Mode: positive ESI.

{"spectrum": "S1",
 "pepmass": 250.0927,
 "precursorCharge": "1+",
 "msms": [[136.0613,100,"C5H6N5+"],[161.0954,23,"C9H11N3+•"],[250.0934,23,"C10H12N5O3+ (precursor)"],[120.0574,9],[152.0466,6],[162.0999,5],[98.9842,5],[137.0644,3],[118.0780,3],[145.0647,3]]}
Annotation: Best formula C10H11N5O3 as [M+H]+; not identified further. RT = 137 s CE 40.

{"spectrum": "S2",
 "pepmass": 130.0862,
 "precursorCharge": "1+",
 "msms": [[84.0446,100,"C4H6NO+ (loss of C2H6O)"],[84.0810,44,"C5H10N+ (loss of CH2O2)"],[103.0544,28],[97.0074,16],[70.9801,12],[72.9377,11],[88.1117,8],[85.0491,8],[67.0547,7,"C5H7+ (loss of CH5NO2)"],[91.0555,7]]}
Annotation: C6H12NO2+; most likely C6H11NO2 as [M+H]+. No structure assigned. RT = 139 s CE 40.
Chance of each structure for C6H11NO2 [M+H]+: Pipecolic acid, O=C(O)C1CCCCN1 (0.07) | 2-imino-3-methylpentanoic acid, CCC(C)C(=N)C(=O)O (0.06) | 2-iminohexanoic acid, CCCCC(=N)C(=O)O (0.05) | none of these (0.82)

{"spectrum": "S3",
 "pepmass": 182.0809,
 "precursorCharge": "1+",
 "msms": [[105.0335,100,"C7H5O+ (loss of C2H7NO2)"],[136.0754,39,"C8H10NO+ (loss of CH2O2)"],[113.9636,21],[165.0547,17,"C9H9O3+ (loss of NH3)"],[123.0438,16,"C7H7O2+ (loss of C2H5NO)"],[137.0453,16],[119.0490,12,"C8H7O+ (loss of CH5NO2)"],[95.0495,10,"C6H7O+ (loss of C3H5NO2)"],[91.0546,9,"C7H7+ (loss of C2H5NO3)"],[77.0387,7,"C6H5+"]]}
Annotation: C9H12NO3+; most likely C9H11NO3 as [M+H]+. No structure assigned. RT = 139 s CE 40.

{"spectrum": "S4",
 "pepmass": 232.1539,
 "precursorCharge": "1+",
 "msms": [[85.0287,100,"C4H5O2+"],[232.1535,48,"C11H22NO4+ (precursor)"],[173.0804,12,"C8H13O4+ (loss of C3H9N)"],[60.0812,9,"C3H10N+"],[86.0320,4],[144.1017,2,"C7H14NO2+ (loss of C4H8O2)"],[71.0496,2,"C4H7O+"],[57.0340,1],[174.0842,1]]}
Annotation: C11H21NO4, seen as [M+H]+: CAR 4:0. The spectrum gives chain length, not branching or attachment site. Belongs to acylcarnitine. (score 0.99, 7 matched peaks). RT = 145 s CE 40.

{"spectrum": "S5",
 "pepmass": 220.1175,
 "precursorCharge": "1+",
 "msms": [[90.0551,100,"C3H8NO2+"],[220.1174,65,"C9H18NO5+ (precursor)"],[202.1069,40,"C9H16NO4+ (loss of H2O)"],[184.0966,24,"C9H14NO3+ (loss of 2 H2O)"],[124.0757,17,"C7H10NO+ (loss of C2H8O4)"],[98.0236,15,"C4H4NO2+"],[116.0340,13,"C4H6NO3+ (*C(=O)NCCC(=O)O)"],[72.0449,13,"C3H6NO+"],[85.0650,10,"C5H9O+"],[70.0290,8,"C3H4NO+"]]}
Annotation: pantothenic acid, C9H17NO5, [M+H]+, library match (level 2). SMILES CC(C)(CO)C(O)C(=O)NCCC(=O)O. Class: Organic oxygen compounds > Organooxygen compounds. RT = 146 s CE 40.

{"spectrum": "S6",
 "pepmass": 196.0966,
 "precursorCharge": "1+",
 "msms": [[136.0755,100,"C8H10NO+ tyrosine immonium"],[137.0591,45,"C8H9O2+ (loss of C2H5NO)"],[179.0692,28],[119.0491,25,"C8H7O+ (loss of C2H7NO2)"],[91.0546,22,"C7H7+ benzyl/tropylium"],[147.0450,9,"C9H7O2+ (loss of CH7NO)"],[137.0796,7],[196.0996,7],[120.0809,5],[164.0793,4]]}
Annotation: Level 2: Tyrosine methyl ester | C10H13NO3 | [M+H]+ | COC(=O)C(N)Cc1ccc(O)cc1. Class: Organic acids and derivatives > Carboxylic acids and derivatives. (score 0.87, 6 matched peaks). RT = 147 s CE 40.

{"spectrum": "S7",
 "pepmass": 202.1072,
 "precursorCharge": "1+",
 "msms": [[202.1075,100,"C9H16NO4+ (precursor)"],[86.0966,52,"C5H12N+"],[98.0234,34,"C4H4NO2+"],[132.1017,32,"C6H14NO2+ (loss of C3H2O2)"],[116.0338,31,"C4H6NO3+ (loss of C5H10O)"],[179.9893,30],[142.0854,26,"C7H12NO2+ (loss of C2H4O2)"],[184.0961,25,"C9H14NO3+ (loss of H2O)"],[113.9631,23],[124.0754,23,"C7H10NO+ (loss of C2H6O3)"]]}
Annotation: The ion is C9H16NO4+. RT = 147 s CE 40.

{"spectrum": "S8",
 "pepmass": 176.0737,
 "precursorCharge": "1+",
 "msms": [[72.0811,100,"C4H10N+"],[87.0266,87,"C4H7S+ (loss of C3H7NO2)"],[159.0470,51,"C7H11O2S+ (loss of NH3)"],[176.0739,49,"C7H14NO2S+ (precursor)"],[58.9954,39,"C2H3S+"],[131.0186,24],[86.9905,24,"C3H3OS+ (loss of C4H11NO)"],[55.0547,21,"C4H7+"],[130.0684,19,"C6H12NS+ (loss of CH2O2)"],[105.0012,12,"C3H5O2S+ (loss of C4H9N)"]]}
Annotation: C7H14NO2S+; most likely C7H13NO2S as [M+H]+. No structure assigned. RT = 148 s CE 40.
Chance of each structure for C7H13NO2S [M+H]+: 2-propan-2-yl-1,3-thiazolidine-4-carboxylic acid, CC(C)C1NC(C(=O)O)CS1 (0.08) | 2-propyl-1,3-thiazolidine-4-carboxylic acid, CCCC1NC(C(=O)O)CS1 (0.08) | none of these (0.84)

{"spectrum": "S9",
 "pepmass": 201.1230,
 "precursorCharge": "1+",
 "msms": [[86.0967,100,"C5H12N+"],[201.1231,41,"C9H17N2O3+ (precursor)"],[156.1015,39,"C8H14NO2+ (loss of CH3NO)"],[113.9635,25],[141.1019,25,"C7H13N2O+ (loss of C2H4O2)"],[98.0235,23,"C4H4NO2+"],[141.9577,22],[73.0287,18,"C3H5O2+"],[138.0910,14,"C8H12NO+ (loss of CH5NO2)"],[184.0957,14]]}
Annotation: Best ion formula, uncertain: C9H17N2O3+. RT = 148 s CE 40.

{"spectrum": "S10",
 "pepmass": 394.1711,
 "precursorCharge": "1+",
 "msms": [[120.0807,100,"C8H10N+"],[70.0655,46,"C4H8N+"],[177.1017,39,"C10H13N2O+"],[190.0812,36],[173.0542,27],[133.0609,17,"C4H9N2O3+"],[84.0814,17,"C5H10N+"],[205.0965,14,"C11H13N2O2+"],[84.0449,12,"C4H6NO+"],[376.1637,11]]}
Annotation: C17H24N5O6+; most likely C17H23N5O6 as [M+H]+. No structure assigned. Likely class: Polypeptides. RT = 148 s CE 40.
Chance of each structure for C17H23N5O6 [M+H]+: NCC(=O)NC(Cc1ccccc1)C(=O)NCC(=O)NC(CC(N)=O)C(=O)O (in silico) (0.17) | none of these (0.83)

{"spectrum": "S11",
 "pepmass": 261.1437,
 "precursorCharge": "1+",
 "msms": [[86.0967,100,"C5H12N+"],[84.0449,92,"C4H6NO+"],[243.1333,92,"C11H19N2O4+ (loss of H2O)"],[197.1275,50],[218.9832,42],[132.1015,41,"C6H14NO2+"],[70.0654,21,"C4H8N+"],[200.9729,18],[120.0807,17,"C8H10N+"],[84.0811,14,"C5H10N+"]]}
Annotation: C11H21N2O5+; most likely C11H20N2O5 as [M+H]+. No structure assigned. RT = 150 s CE 40.
Chance of each structure for C11H20N2O5 [M+H]+: Glu-Leu, CC(C)CC(NC(=O)C(N)CCC(=O)O)C(=O)O (0.19) | glutamylisoleucine, CCC(C)C(NC(=O)C(N)CCC(=O)O)C(=O)O (0.10) | none of these (0.71)

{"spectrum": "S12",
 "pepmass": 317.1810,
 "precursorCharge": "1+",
 "msms": [[86.0967,100,"C5H12N+"],[70.0657,21,"C4H8N+"],[201.1243,17,"C9H17N2O3+"],[228.1329,12],[84.0808,7,"C5H10N+"],[203.1386,7,"C9H19N2O3+"],[120.0803,6,"C8H10N+"],[87.0553,6,"C3H7N2O+"],[129.1023,5,"C6H13N2O+"],[87.1000,5]]}
Annotation: C13H25N4O5+; most likely C13H24N4O5 as [M+H]+. No structure assigned. RT = 150 s CE 40.

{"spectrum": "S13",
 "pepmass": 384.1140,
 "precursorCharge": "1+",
 "msms": [[252.0721,100],[384.1133,34,"C14H18N5O8+ (precursor)"],[162.0771,31],[70.0656,19],[136.0610,18],[192.0512,16],[110.0714,13],[234.0622,11,"C9H8N5O3+"],[188.0567,10,"C8H6N5O+"],[253.0736,9]]}
Annotation: C14H17N5O8, [M+H]+: S-N6-succinyladenosine or an isomer (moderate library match). C(=O)(O)C(CC(=O)O)Nc1ncnc2c1ncn2C1OC(CO)C(O)C1O. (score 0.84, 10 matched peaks). RT = 151 s CE 40.

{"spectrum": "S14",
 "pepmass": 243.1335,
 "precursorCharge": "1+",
 "msms": [[86.0966,100,"C5H12N+"],[84.0446,76,"C4H6NO+"],[197.1283,49,"C10H17N2O2+ (loss of CH2O2)"],[132.1016,39,"C6H14NO2+"],[70.0655,37,"C4H8N+"],[225.1578,16],[219.9840,15],[84.0808,14,"C5H10N+"],[220.9796,13],[114.0913,12,"C6H12NO+"]]}
Annotation: The ion is C11H19N2O4+. May be an in-source fragment of S11. RT = 151 s CE 40.

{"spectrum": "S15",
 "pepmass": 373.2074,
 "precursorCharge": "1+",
 "msms": [[70.0655,100,"C4H8N+"],[217.1182,49,"C9H17N2O4+"],[86.0971,17,"C5H12N+"],[84.0811,17,"C5H10N+"],[72.0813,14,"C4H10N+"],[373.2115,13,"C16H29N4O6+ (precursor)"],[129.1019,12,"C6H13N2O+"],[84.0447,11,"C4H6NO+"],[127.0874,9,"C6H11N2O+"],[155.0826,9]]}
Annotation: C16H29N4O6+; most likely C16H28N4O6 as [M+H]+. No structure assigned. RT = 152 s CE 40.
Chance of each structure for C16H28N4O6 [M+H]+: CC(C)C(N)C(=O)NCC(=O)N1CCCC1C(=O)NC(C(=O)O)C(C)O (in silico) (0.16) | none of these (0.84)

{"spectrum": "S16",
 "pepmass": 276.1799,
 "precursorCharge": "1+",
 "msms": [[85.0287,100,"C4H5O2+"],[276.1795,76,"C13H26NO5+ (precursor)"],[60.0813,10,"C3H10N+"],[69.0705,8,"C5H9+"],[70.0660,8,"C4H8N+"],[145.0489,6,"C6H9O4+"],[103.0389,5,"C4H7O3+"],[217.1052,5],[86.0967,5,"C5H12N+"],[115.0755,4]]}
Annotation: CAR 6:0;O, C13H25NO5, [M+H]+; acylcarnitine by its class-specific fragments. The places of the oxygens and of any double bond are not determined. RT = 153 s CE 40.

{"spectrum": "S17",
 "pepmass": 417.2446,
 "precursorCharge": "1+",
 "msms": [[417.2447,100,"C17H33N6O6+ (precursor)"],[86.0968,93,"C5H12N+"],[70.0656,29,"C4H8N+"],[175.1188,21,"C6H15N4O2+"],[158.0928,10,"C6H12N3O2+"],[72.0812,9,"C4H10N+"],[116.0710,9,"C5H10NO2+"],[69.0704,8,"C5H9+"],[156.1133,8,"C7H14N3O+"],[60.0451,7,"C2H6NO+"]]}
Annotation: C17H33N6O6+; most likely C17H32N6O6 as [M+H]+. No structure assigned. Likely class: Polypeptides. RT = 156 s CE 40.

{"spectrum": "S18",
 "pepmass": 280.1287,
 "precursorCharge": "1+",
 "msms": [[120.0808,100,"C8H10N+"],[149.0231,66,"C8H5O3+"],[177.1016,51,"C10H13N2O+"],[150.0263,21],[70.0654,16,"C4H8N+"],[205.0959,11],[84.0803,7,"C5H10N+"],[72.0813,7,"C4H10N+"],[55.0544,6,"C4H7+"],[121.0840,6]]}
Annotation: C13H18N3O4+; most likely C13H17N3O4 as [M+H]+. No structure assigned. Likely class: Carboxylic acids and derivatives. RT = 157 s CE 40.
Chance of each structure for C13H17N3O4 [M+H]+: Gly-Phe-Gly, NCC(=O)NC(Cc1ccccc1)C(=O)NCC(=O)O (0.16) | Gly-Gly-Phe, NCC(=O)NCC(=O)NC(Cc1ccccc1)C(=O)O (0.07) | Phe-Gly-Gly, NC(Cc1ccccc1)C(=O)NCC(=O)NCC(=O)O (0.06) | none of these (0.71)

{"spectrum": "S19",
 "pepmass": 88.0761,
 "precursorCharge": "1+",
 "msms": [[88.0760,100,"C4H10NO+ (precursor)"],[72.0449,26,"C3H6NO+ (loss of CH4)"],[70.0654,10,"C4H8N+ (loss of H2O)"],[55.0548,8],[60.0449,4,"C2H6NO+ (loss of C2H4)"],[69.9832,4],[70.9803,3],[56.0501,2,"C3H6N+ (loss of CH4O)"]]}
Annotation: The ion is C4H10NO+. RT = 158 s CE 40.
Chance of each structure for C4H9NO [M+H]+: Isobutyramide, CC(C)C(N)=O (0.34) | Dimethylacetamide, CC(=O)N(C)C (0.17) | Butyramide, CCCC(N)=O (0.13) | 2-amino-2-methylcyclopropan-1-ol, CC1(N)CC1O (0.04) | butanal oxime, CCCC=NO (0.04) | none of these (0.28)

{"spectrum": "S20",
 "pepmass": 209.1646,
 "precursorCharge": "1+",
 "msms": [[96.0810,100,"C6H10N+"],[209.1642,96,"C12H21N2O+ (precursor)"],[113.1075,38,"C6H13N2+ (loss of C6H8O)"],[69.0702,32,"C5H9+"],[149.0238,18],[106.0868,9],[79.0546,8,"C6H7+"],[70.0651,6,"C4H8N+"],[55.0547,6,"C4H7+"],[88.0757,5,"C4H10NO+"]]}
Annotation: The ion is C12H21N2O+. RT = 159 s CE 40.

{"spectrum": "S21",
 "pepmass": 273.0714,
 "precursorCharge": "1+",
 "msms": [[256.0447,100,"C10H10NO7+ (loss of NH3)"],[230.0656,71,"C9H12NO6+ (loss of HNCO)"],[144.0808,56],[132.0806,54,"C9H10N+"],[68.9827,40],[273.0705,34,"C10H13N2O7+ (precursor)"],[202.0709,28,"C8H12NO5+ (loss of C2HNO2)"],[212.0554,23,"C9H10NO5+ (loss of CH3NO2)"],[257.0482,22],[86.9932,19]]}
Annotation: Formula only (level 4): C10H12N2O7, [M+H]+. RT = 161 s CE 40.

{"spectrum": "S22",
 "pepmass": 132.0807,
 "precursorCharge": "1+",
 "msms": [[132.0806,100,"C9H10N+ (precursor)"],[117.0572,25,"C8H7N+•"],[86.0967,21],[115.0545,8,"C9H7+ (loss of NH3)"],[105.0703,7,"C8H9+ (loss of HCN)"],[130.0645,4],[91.0543,2,"C7H7+ (loss of C2H3N)"],[118.0599,2],[69.0700,2],[87.1001,1]]}
Annotation: The ion is C9H10N+. Likely class: Indoles and derivatives. May be an in-source fragment. RT = 162 s CE 40.

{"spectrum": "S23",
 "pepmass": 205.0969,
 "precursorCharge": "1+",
 "msms": [[188.0700,100,"C11H10NO2+ (loss of NH3)"],[146.0596,81,"C9H8NO+ (loss of C2H5NO)"],[118.0650,28,"C8H8N+ (loss of C3H5NO2)"],[144.0804,18,"C10H10N+ (loss of CH3NO2)"],[189.0732,11],[159.0912,9,"C10H11N2+ (loss of CH2O2)"],[132.0804,9,"C9H10N+ (loss of C2H3NO2)"],[147.0630,8],[170.0595,7,"C11H8NO+ (loss of H2O + NH3)"],[143.0724,5]]}
Annotation: [M+H]+ of Tryptophan (C11H12N2O2); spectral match. NC(Cc1c[nH]c2ccccc12)C(=O)O The isomer O=C(O)CNCc1c[nH]c2ccccc12 fits about as well. (Indoles and derivatives). RT = 162 s CE 40.

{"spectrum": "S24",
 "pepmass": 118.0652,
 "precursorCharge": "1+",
 "msms": [[118.0651,100,"C8H8N+ (precursor)"],[91.0544,20,"C7H7+ (loss of HCN)"],[104.0496,2,"C7H6N+ (loss of CH2)"],[72.0813,1],[92.0599,1]]}
Annotation: The ion is C8H8N+. RT = 163 s CE 40.

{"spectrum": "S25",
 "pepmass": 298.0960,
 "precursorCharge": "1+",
 "msms": [[136.0614,100,"C5H6N5+ protonated adenine"],[298.0957,11,"C11H16N5O3S+ (precursor)"],[61.0111,6,"C2H5S+"],[137.0644,4],[75.0267,3,"C3H7S+"],[163.0419,2,"C6H11O3S+ (*C1OC(CSC)C(O)C1O)"],[145.0313,2,"C6H9O2S+"],[97.0286,2,"C5H5O2+"],[136.0998,1]]}
Annotation: [M+H]+, C11H15N5O3S, CSCC1OC(n2cnc3c(N)ncnc32)C(O)C1O, 5'-methylthioadenosine [level 2]. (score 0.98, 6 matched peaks). RT = 164 s CE 40.

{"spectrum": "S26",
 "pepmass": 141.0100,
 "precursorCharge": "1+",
 "msms": [[113.0153,100,"C6H6Cl+ (loss of CO)"],[95.0494,76],[141.0098,62,"C7H6ClO+ (precursor)"],[77.0390,53,"C6H5+ (loss of CHClO)"],[53.0391,32,"C4H5+ (loss of C3HClO)"],[105.0451,14],[113.9633,8],[114.0185,6],[96.0530,5],[103.0543,4]]}
Annotation: C7H6ClO+; most likely C7H5ClO as [M+H]+. No structure assigned. Likely class: Benzene and substituted derivatives. RT = 164 s CE 40.
Chance of each structure for C7H5ClO [M+H]+: 4-Chlorobenzaldehyde, O=Cc1ccc(Cl)cc1 (0.22) | 2-Chlorobenzaldehyde, O=Cc1ccccc1Cl (0.15) | 3-chlorobenzaldehyde, O=Cc1cccc(Cl)c1 (0.14) | none of these (0.49)

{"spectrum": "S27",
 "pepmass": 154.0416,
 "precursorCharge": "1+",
 "msms": [[154.0414,100,"C8H9ClN+ (precursor)"],[119.0727,60,"C8H9N+•"],[118.0651,46,"C8H8N+ (loss of HCl)"],[91.0544,10,"C7H7+ (loss of CH2ClN)"],[120.0762,4],[117.0574,2],[137.0148,1],[92.0576,1]]}
Annotation: The ion is C8H9ClN+. May be an in-source fragment. RT = 164 s CE 40.

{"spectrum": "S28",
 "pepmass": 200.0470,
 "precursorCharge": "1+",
 "msms": [[154.0415,100,"C8H9ClN+ (loss of CH2O2)"],[119.0728,12,"C8H9N+•"],[118.0651,12,"C8H8N+ (loss of CH3ClO2)"],[200.0467,7,"C9H11ClNO2+ (precursor)"],[155.0447,6],[154.0633,2],[91.0544,2],[141.0100,2,"C7H6ClO+ (loss of C2H5NO)"]]}
Annotation: C9H10ClNO2, seen as [M+H]+. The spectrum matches Fenclonine, NC(Cc1ccc(Cl)cc1)C(=O)O (MSI level 2). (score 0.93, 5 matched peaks). RT = 165 s CE 40.

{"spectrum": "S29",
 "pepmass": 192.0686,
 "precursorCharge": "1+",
 "msms": [[104.0528,100,"C4H10NS+ (loss of C3H4O3)"],[144.0651,82,"C6H10NO3+ (loss of CH4S)"],[98.0602,76,"C5H8NO+ (loss of C2H6O2S)"],[56.0500,59,"C3H6N+"],[150.0579,46,"C5H12NO2S+ (loss of C2H2O)"],[61.0112,41,"C2H5S+"],[133.0320,36,"C5H9O2S+ (loss of C2H5NO)"],[146.0640,23,"C6H12NOS+ (loss of CH2O2)"],[102.0551,12,"C4H8NO2+ (loss of C3H6OS)"],[145.0690,6]]}
Annotation: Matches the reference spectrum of N-acetyl-dl-methionine. Formula C7H13NO3S, ion [M+H]+, structure CSCCC(NC(C)=O)C(=O)O. Alternative with the same formula: CCCC(=O)NC(CS)C(=O)O. (Organic acids and derivatives > Carboxylic acids and derivatives). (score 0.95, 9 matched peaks). RT = 165 s CE 40.

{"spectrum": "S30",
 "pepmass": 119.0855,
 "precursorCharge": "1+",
 "msms": [[91.0544,100,"C7H7+ (loss of C2H4)"],[103.0543,68,"C8H7+ (loss of CH4)"],[104.0495,46],[92.0590,39],[93.0698,15,"C7H9+ (loss of C2H2)"],[93.0575,5],[77.0396,3]]}
Annotation: The ion is C9H11+. May be an in-source fragment. RT = 166 s CE 40.

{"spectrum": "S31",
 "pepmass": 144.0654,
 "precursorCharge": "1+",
 "msms": [[98.0602,100,"C5H8NO+ (loss of CH2O2)"],[117.0402,19],[117.0700,18],[84.9601,12],[68.0501,11,"C4H6N+ (loss of C2H4O3)"],[68.9827,11],[86.9933,7],[99.0638,6],[99.0438,6,"C5H7O2+ (loss of CH3NO)"],[99.0299,6]]}
Annotation: The ion is C6H10NO3+. May be an in-source fragment. RT = 166 s CE 40.

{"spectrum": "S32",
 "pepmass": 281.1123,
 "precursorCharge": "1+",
 "msms": [[120.0807,100,"C8H10N+ phenylalanine immonium"],[166.0860,52,"C9H12NO2+ (*NC(Cc1ccccc1)C(=O)O)"],[88.0396,27,"C3H6NO2+"],[235.1071,22,"C12H15N2O3+ (loss of CH2O2)"],[200.0698,18,"C12H10NO2+ (loss of CH7NO3)"],[175.0862,17,"C10H11N2O+"],[281.1111,16,"C13H17N2O5+ (precursor)"],[246.0755,16,"C13H12NO4+ (loss of H2O + NH3)"],[91.0544,15,"C7H7+ benzyl/tropylium"],[221.0911,13]]}
Annotation: Asp-Phe, C13H16N2O5, [M+H]+, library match (level 2). SMILES NC(CC(=O)O)C(=O)NC(Cc1ccccc1)C(=O)O. RT = 166 s CE 40.

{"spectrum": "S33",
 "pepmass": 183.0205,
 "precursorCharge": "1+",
 "msms": [[105.0336,100,"C7H5O+ (loss of C2H3ClO)"],[137.0150,39,"C8H6Cl+ (loss of CH2O2)"],[141.0100,25,"C7H6ClO+ (loss of C2H2O)"],[113.9637,21],[113.0152,11,"C6H6Cl+ (loss of C3H2O2)"],[77.0392,9,"C6H5+"],[95.0493,9,"C6H7O+ (loss of C3HClO)"],[106.0370,6],[141.9584,6],[97.9688,6]]}
Annotation: The ion is C9H8ClO2+. RT = 167 s CE 40.

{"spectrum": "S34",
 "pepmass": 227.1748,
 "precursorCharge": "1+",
 "msms": [[227.1747,100,"C12H23N2O2+ (precursor)"],[96.0809,23,"C6H10N+"],[114.0913,17,"C6H12NO+"],[209.1642,14,"C12H21N2O+ (loss of H2O)"],[69.0703,8,"C5H9+"],[113.1073,4,"C6H13N2+"],[79.0546,4,"C6H7+"],[100.1122,2,"C6H14N+"],[210.1698,2],[97.0652,1,"C6H9O+"]]}
Annotation: The ion is C12H23N2O2+. RT = 171 s CE 40.

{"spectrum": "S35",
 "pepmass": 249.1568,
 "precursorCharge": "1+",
 "msms": [[249.1561,100,"C12H22N2NaO2+ (precursor)"],[161.0957,34,"C11H13O+ (loss of CH9N2NaO)"],[118.0772,6,"C9H10+•"],[150.0672,4],[176.1171,4],[133.0643,4,"C9H9O+"],[117.0703,3,"C9H9+"],[160.1230,2],[86.0962,2,"C5H12N+"],[70.0654,2,"C4H8N+"]]}
Annotation: The ion is C12H22N2NaO2+. This ion alone may not settle the call. RT = 171 s CE 40.

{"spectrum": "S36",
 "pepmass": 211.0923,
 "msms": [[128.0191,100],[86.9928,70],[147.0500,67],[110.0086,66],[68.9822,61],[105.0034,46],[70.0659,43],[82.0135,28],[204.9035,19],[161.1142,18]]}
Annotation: Unassigned. RT = 186 s CE 40.

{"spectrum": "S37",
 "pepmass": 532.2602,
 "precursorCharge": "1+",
 "msms": [[86.0967,100,"C5H12N+"],[286.1390,36,"C12H20N3O5+"],[371.2297,19,"C17H31N4O5+"],[201.1230,13,"C9H17N2O3+"],[70.0657,11,"C4H8N+"],[399.2208,11],[171.1136,10,"C8H15N2O2+"],[247.1290,8,"C10H19N2O5+"],[532.2576,7,"C22H38N5O10+ (precursor)"],[229.1187,6,"C10H17N2O4+"]]}
Annotation: C22H38N5O10+; most likely C22H37N5O10 as [M+H]+. No structure assigned. RT = 198 s CE 40.

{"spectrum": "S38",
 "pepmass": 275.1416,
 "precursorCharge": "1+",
 "msms": [[275.1417,100,"C12H23N2O3S+ (precursor)"],[212.1100,20,"C11H18NOS+ (loss of CH5NO2)"],[132.0113,19,"C4H6NO2S+"],[154.1223,19,"C9H16NO+"],[258.1156,19,"C12H20NO3S+ (loss of NH3)"],[86.0062,17,"C3H4NS+"],[97.0108,12,"C5H5S+"],[93.0702,9,"C7H9+"],[135.0804,8,"C9H11O+"],[169.0681,7,"C9H13OS+"]]}
Annotation: C12H23N2O3S+; most likely C12H22N2O3S as [M+H]+. No structure assigned. Likely class: Carboxylic acids and derivatives. RT = 200 s CE 40.
Chance of each structure for C12H22N2O3S [M+H]+: NC(=O)CCCCCCCC1NC(C(=O)O)CS1 (in silico) (0.13) | none of these (0.87)

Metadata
Sample origin: Homo sapiens
MS platform: Thermo Orbitrap Exploris 120
Preparation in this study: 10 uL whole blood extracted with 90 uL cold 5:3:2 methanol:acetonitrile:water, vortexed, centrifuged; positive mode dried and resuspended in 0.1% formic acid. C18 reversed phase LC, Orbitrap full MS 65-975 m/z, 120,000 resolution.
Method: positive ion mode, C18
Material: whole blood
Sample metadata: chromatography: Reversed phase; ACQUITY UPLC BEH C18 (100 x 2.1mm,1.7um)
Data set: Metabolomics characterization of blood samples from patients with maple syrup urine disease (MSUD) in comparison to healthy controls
